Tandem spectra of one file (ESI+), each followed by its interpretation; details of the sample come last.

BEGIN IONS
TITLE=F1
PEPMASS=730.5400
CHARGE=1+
79.0543 14 C6H7+
81.0698 25 C6H9+
83.0856 9 C6H11+
85.1012 9 C6H13+
86.0964 4 C5H12N+
91.0541 7 C7H7+
93.0698 20 C7H9+
95.0854 35 C7H11+
97.1011 8 C7H13+
105.0694 7 C8H9+
107.0853 13 C8H11+
109.1012 14 C8H13+
112.9993 4 CH6O4P+
119.0849 4
121.1008 12 C9H13+
123.1165 11 C9H15+
124.9996 4
133.1009 7 C10H13+
135.1164 7 C10H15+
147.1164 4
149.1326 4
169.0261 22 C4H10O5P+
184.0730 100 C5H15NO4P+
313.2730 7 C19H37O3+
317.2482 4
335.2564 3
573.4865 91 C37H65O4+
601.5163 73 C39H69O4+
END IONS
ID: Lipid: PC 32:2 (C40H76NO8P, [M+H]+). Retention 5.5 min.

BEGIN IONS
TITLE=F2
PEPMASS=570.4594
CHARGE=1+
88.1054 2
89.0596 100 C4H9O2+
133.0857 67 C6H13O3+
165.0391 2
177.1119 19 C8H17O4+
191.8448 2
221.1381 3
245.3113 2
371.2267 24 C16H35O9+
433.3410 2
461.7733 3
515.1111 2
END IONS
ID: Ion C29H64NO9+, likely [M+NH4]+ of C29H60O9; structure open. Likely class: Organooxygen compounds. Retention 5.5 min.
Chance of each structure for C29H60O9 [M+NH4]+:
- CCCCCCCCCCCC(C)OCCOCCOCCOCCOCCOCCOCCOCCO 0.26
- CCCCCCCCCCCCCOCCOCCOCCOCCOCCOCCOCCOCCO 0.14
- CCCCCCCCCCC(CC)OCCOCCOCCOCCOCCOCCOCCOCCO (in silico) 0.04
- CCCCCCC(CCCCCC)OCCOCCOCCOCCOCCOCCOCCOCCO (in silico) 0.03
- something else 0.53

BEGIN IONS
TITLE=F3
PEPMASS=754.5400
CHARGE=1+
79.0543 4 C6H7+
81.0698 7 C6H9+
86.0963 13 C5H12N+
93.0698 5 C7H9+
95.0855 6 C7H11+
107.0853 3
124.9994 7 C2H6O4P+
169.0260 3
184.0730 100 C5H15NO4P+
597.4865 26
END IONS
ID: Level 3: PC 34:4 | C42H76NO8P | [M+H]+. Retention 5.6 min.

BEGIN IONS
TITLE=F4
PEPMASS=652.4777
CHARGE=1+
145.0282 20 C9H5O2+
165.9499 3
177.0544 100 C10H9O3+
181.1657 4
211.2640 4
358.1957 5
501.0680 4
589.4112 14 C35H57O7+
647.8006 4
END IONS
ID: Ion C37H66NO8+, likely [M+NH4]+ of C37H62O8; structure open. Retention 5.8 min.
Chance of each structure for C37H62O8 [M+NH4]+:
- COc1cc(C=CC(=O)OCCCCCCCCCCCCCCCCCCCCCCCC(=O)OCC(O)CO)ccc1O 0.48
- something else 0.52

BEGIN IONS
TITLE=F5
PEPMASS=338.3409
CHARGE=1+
81.0699 32 C6H9+
83.0855 54 C6H11+
85.1012 8 C6H13+
86.0601 6 C4H8NO+
93.0697 15 C7H9+
95.0853 36 C7H11+
97.0645 19 C6H9O+
97.1011 62 C7H13+
100.0756 19 C5H10NO+
107.0855 13 C8H11+
109.1012 25 C8H13+
111.0804 14 C7H11O+
111.1166 32 C8H15+
114.0913 17 C6H12NO+
121.1011 24 C9H13+
123.1167 14 C9H15+
125.0956 6 C8H13O+
128.1067 16 C7H14NO+
135.1163 24 C10H15+
139.1114 7 C9H15O+
142.1222 5 C8H16NO+
149.1321 22 C11H17+
153.1266 5 C10H17O+
163.1481 7 C12H19+
177.1634 7 C13H21+
303.3036 42 C22H39+
321.3134 38 C22H41O+
338.3404 100 C22H44NO+ (precursor)
END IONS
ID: Ion C22H44NO+, likely [M+H]+ of C22H43NO; structure open. Likely class: Fatty Acyls. Retention 6.2 min.

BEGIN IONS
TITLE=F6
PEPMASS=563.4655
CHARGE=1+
111.0441 3
153.0544 8 C8H9O3+
181.0489 9 C9H9O4+
191.1062 10 C12H15O2+
209.1169 100 C12H17O3+
219.1014 3
237.1117 91 C13H17O4+
293.1720 6
373.6531 2
END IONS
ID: Ion formula C35H63O5+; adduct and structure open. Retention 7.3 min.

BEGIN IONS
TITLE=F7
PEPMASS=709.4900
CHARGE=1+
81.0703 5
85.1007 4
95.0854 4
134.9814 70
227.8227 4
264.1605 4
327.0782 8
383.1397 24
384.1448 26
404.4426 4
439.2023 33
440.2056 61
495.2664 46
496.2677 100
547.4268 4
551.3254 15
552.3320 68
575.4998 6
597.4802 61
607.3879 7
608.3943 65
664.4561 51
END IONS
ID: No annotation. Retention 7.5 min.

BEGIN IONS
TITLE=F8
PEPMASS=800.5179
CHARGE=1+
79.0543 8 C6H7+
81.0699 8 C6H9+
86.0964 47 C5H12N+
91.0541 4
93.0697 12 C7H9+
95.0854 7 C7H11+
105.0697 3
107.0853 7 C8H11+
109.1010 4
119.0853 3
121.1010 6 C9H13+
131.0851 2
133.1009 2
135.1165 4
146.9815 100 C2H5NaO4P+
463.2203 4 C23H37NaO6P+
595.4713 7
617.4529 53
741.4454 19 C41H67NaO8P+
800.5187 12 C44H76NNaO8P+ (precursor)
END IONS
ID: Ion formula C44H76NNaO8P+; adduct and structure open. Likely class: Glycerophospholipids. Retention 7.7 min.

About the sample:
Source: Cucumis melo
MS platform: Q Exactive
Study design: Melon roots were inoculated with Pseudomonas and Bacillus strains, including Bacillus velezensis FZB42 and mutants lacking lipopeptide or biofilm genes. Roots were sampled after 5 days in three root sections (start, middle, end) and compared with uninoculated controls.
Run details: material: root, middle section; treatment: Bacillus velezensis FZB42; time: 5 days; genotype: FZB42 fen mutant
Study: bacterized roots
Tags: Bacterized melon roots
